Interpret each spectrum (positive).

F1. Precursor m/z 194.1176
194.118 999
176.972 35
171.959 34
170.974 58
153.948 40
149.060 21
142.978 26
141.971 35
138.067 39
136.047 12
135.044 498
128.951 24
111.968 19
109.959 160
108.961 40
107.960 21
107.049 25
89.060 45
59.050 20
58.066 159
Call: Ion formula C11H16NO2+; adduct and structure open. Confidence 0.99. Observed at 44 s.
Peak formulas, by exact mass: 194.118 C11H16NO2+ precursor | 149.060 C9H9O2+ (loss of C2H7N) | 135.044 C8H7O2+ (loss of C3H9N) | 107.049 C7H7O+ (loss of C4H9NO) | 59.050 C3H7O+ (loss of C8H9NO) | 58.066 C3H8N+ (loss of C8H8O2)
Chance of each structure: 4-[2-(methylamino)propyl]benzoic acid, CNC(C)Cc1ccc(C(=O)O)cc1 as [M+H]+ (6%) | 3,4-Methylenedioxy-N-methylamphetamine (MDMA), CNC(C)Cc1ccc2c(c1)OCO2 as [M+H]+ (6%) | (4-carboxyphenyl)methyl-trimethylazanium, C[N+](C)(C)Cc1ccc(C(=O)O)cc1 as [M]+ (5%) | other (83%)

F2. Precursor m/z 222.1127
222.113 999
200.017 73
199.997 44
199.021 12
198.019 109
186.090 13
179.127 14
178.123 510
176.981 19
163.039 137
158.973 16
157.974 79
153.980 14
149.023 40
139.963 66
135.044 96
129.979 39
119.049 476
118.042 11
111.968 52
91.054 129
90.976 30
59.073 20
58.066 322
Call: Ion formula C12H16NO3+; adduct and structure open. Confidence 1.00. Observed at 48 s.
Peak formulas, by exact mass: 222.113 C12H16NO3+ precursor | 178.123 C11H16NO+ (loss of CO2) | 163.039 C9H7O3+ (loss of C3H9N) | 149.023 C8H5O3+ (loss of C4H11N) | 135.044 C8H7O2+ (loss of C4H9NO) | 119.049 C8H7O+ (loss of C4H9NO2) | 91.054 C7H7+ (loss of C5H9NO3) | 58.066 C3H8N+ (loss of C9H8O3)
Chance of each structure for C12H16NO3 [M]+: C[N+](C)(C)CC(=O)c1ccc(C(=O)O)cc1 (in silico) (10%) | C[N+](C)(C)C(C(=O)O)C(=O)c1ccccc1 (in silico) (10%) | other (80%)

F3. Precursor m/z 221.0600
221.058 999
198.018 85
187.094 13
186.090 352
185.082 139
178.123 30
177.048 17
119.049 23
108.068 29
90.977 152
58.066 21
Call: Likely formula C10H9ClN4 ([M+H]+, ion C10H10ClN4+). Confidence 0.90. Observed at 52 s.
Peak formulas, by exact mass: 221.058 C10H10ClN4+ precursor | 186.090 C10H10N4+• | 185.082 C10H9N4+ (loss of HCl)
Chance of each structure for C10H9ClN4 [M+H]+: 4-N-(5-chloropyrimidin-2-yl)benzene-1,4-diamine, Nc1ccc(Nc2ncc(Cl)cn2)cc1 (27%) | Nc1ccc(Nc2nccc(Cl)n2)cc1 (in silico) (12%) | 4-N-(6-chloropyridazin-3-yl)benzene-1,4-diamine, Nc1ccc(Nc2ccc(Cl)nn2)cc1 (3%) | other (58%)

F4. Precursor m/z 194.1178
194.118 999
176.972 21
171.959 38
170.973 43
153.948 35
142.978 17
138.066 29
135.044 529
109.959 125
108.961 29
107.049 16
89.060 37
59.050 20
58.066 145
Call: Ion formula C11H16NO2+; adduct and structure open. Confidence 0.99. Observed at 55 s.
Peak formulas, by exact mass: 194.118 C11H16NO2+ precursor | 135.044 C8H7O2+ (loss of C3H9N) | 58.066 C3H8N+ (loss of C8H8O2)
Chance of each structure: 4-[2-(methylamino)propyl]benzoic acid, CNC(C)Cc1ccc(C(=O)O)cc1 as [M+H]+ (6%) | 3,4-Methylenedioxy-N-methylamphetamine (MDMA), CNC(C)Cc1ccc2c(c1)OCO2 as [M+H]+ (6%) | (4-carboxyphenyl)methyl-trimethylazanium, C[N+](C)(C)Cc1ccc(C(=O)O)cc1 as [M]+ (5%) | other (83%)

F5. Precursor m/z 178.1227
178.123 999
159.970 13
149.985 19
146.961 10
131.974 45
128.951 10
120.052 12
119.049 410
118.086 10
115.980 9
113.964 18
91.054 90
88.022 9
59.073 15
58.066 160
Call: Ion formula C11H16NO+; adduct and structure open. Possibly formed in the source. Confidence 1.00. Observed at 66 s.
Peak formulas, by exact mass: 178.123 C11H16NO+ precursor | 119.049 C8H7O+ (loss of C3H9N) | 91.054 C7H7+ (loss of C4H9NO) | 58.066 C3H8N+ (loss of C8H8O)

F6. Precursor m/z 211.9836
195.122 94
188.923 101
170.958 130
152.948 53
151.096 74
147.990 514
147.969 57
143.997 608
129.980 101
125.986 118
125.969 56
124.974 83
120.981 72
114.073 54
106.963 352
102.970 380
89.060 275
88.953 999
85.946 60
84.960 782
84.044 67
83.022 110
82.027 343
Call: Unknown. Observed at 70 s.

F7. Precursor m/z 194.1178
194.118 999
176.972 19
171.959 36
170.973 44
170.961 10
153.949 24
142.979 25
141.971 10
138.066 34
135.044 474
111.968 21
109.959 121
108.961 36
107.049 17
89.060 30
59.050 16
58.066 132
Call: Ion formula C11H16NO2+; adduct and structure open. Confidence 0.99. Observed at 75 s.
Peak formulas, by exact mass: 194.118 C11H16NO2+ precursor | 135.044 C8H7O2+ (loss of C3H9N) | 58.066 C3H8N+ (loss of C8H8O2)
Chance of each structure: 4-[2-(methylamino)propyl]benzoic acid, CNC(C)Cc1ccc(C(=O)O)cc1 as [M+H]+ (6%) | 3,4-Methylenedioxy-N-methylamphetamine (MDMA), CNC(C)Cc1ccc2c(c1)OCO2 as [M+H]+ (6%) | (4-carboxyphenyl)methyl-trimethylazanium, C[N+](C)(C)Cc1ccc(C(=O)O)cc1 as [M]+ (5%) | other (83%)

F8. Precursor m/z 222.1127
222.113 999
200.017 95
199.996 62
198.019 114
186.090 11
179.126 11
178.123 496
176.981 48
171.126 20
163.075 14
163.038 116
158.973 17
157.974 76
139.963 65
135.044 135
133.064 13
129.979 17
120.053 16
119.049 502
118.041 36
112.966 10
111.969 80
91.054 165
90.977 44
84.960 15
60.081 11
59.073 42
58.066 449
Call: Ion formula C12H16NO3+; adduct and structure open. Confidence 1.00. Observed at 77 s.
Peak formulas, by exact mass: 222.113 C12H16NO3+ precursor | 178.123 C11H16NO+ (loss of CO2) | 163.038 C9H7O3+ (loss of C3H9N) | 135.044 C8H7O2+ (loss of C4H9NO) | 119.049 C8H7O+ (loss of C4H9NO2) | 91.054 C7H7+ (loss of C5H9NO3) | 58.066 C3H8N+ (loss of C9H8O3)
Chance of each structure for C12H16NO3 [M]+: C[N+](C)(C)CC(=O)c1ccc(C(=O)O)cc1 (in silico) (10%) | C[N+](C)(C)C(C(=O)O)C(=O)c1ccccc1 (in silico) (10%) | other (80%)

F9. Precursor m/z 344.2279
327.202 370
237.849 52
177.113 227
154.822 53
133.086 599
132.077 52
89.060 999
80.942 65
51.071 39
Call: Best structure, with high confidence: heptaethylene glycol, OCCOCCOCCOCCOCCOCCOCCO (C14H30O8, [M+NH4]+). Class: Organooxygen compounds. Confidence 0.94. Observed at 86 s.
Peak formulas, by exact mass: 327.202 C14H31O8+ (loss of NH3) | 177.113 C8H17O4+ (*CCOCCOCCOCCO) | 133.086 C6H13O3+ (*CCOCCOCCO) | 89.060 C4H9O2+ (*CCOCCO)
Chance of each structure for C14H30O8 [M+NH4]+: heptaethylene glycol, OCCOCCOCCOCCOCCOCCOCCO (94%) | other (6%)

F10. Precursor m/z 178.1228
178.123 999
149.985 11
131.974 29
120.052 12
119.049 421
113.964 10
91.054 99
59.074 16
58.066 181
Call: Ion formula C11H16NO+; adduct and structure open. Class: Benzene and substituted derivatives. Possibly formed in the source. Confidence 1.00. Observed at 87 s.
Peak formulas, by exact mass: 178.123 C11H16NO+ precursor | 119.049 C8H7O+ (loss of C3H9N) | 91.054 C7H7+ (loss of C4H9NO) | 58.066 C3H8N+ (loss of C8H8O)

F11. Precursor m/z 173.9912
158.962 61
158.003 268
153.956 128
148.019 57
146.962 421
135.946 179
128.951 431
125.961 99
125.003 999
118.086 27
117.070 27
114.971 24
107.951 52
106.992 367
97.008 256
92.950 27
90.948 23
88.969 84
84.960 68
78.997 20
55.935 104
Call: Unknown. Observed at 95 s.

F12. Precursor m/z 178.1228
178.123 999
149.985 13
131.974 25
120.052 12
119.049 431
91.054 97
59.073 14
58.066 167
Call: Ion formula C11H16NO+; adduct and structure open. Class: Benzene and substituted derivatives. Possibly formed in the source. Confidence 1.00. Observed at 97 s.
Peak formulas, by exact mass: 178.123 C11H16NO+ precursor | 119.049 C8H7O+ (loss of C3H9N) | 91.054 C7H7+ (loss of C4H9NO) | 58.066 C3H8N+ (loss of C8H8O)

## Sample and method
Acquired on: Q Exactive
Sample: method: C18 positive ESI, Q Exactive; run type: blank
Data set: Amerindians UrbanizationGradient
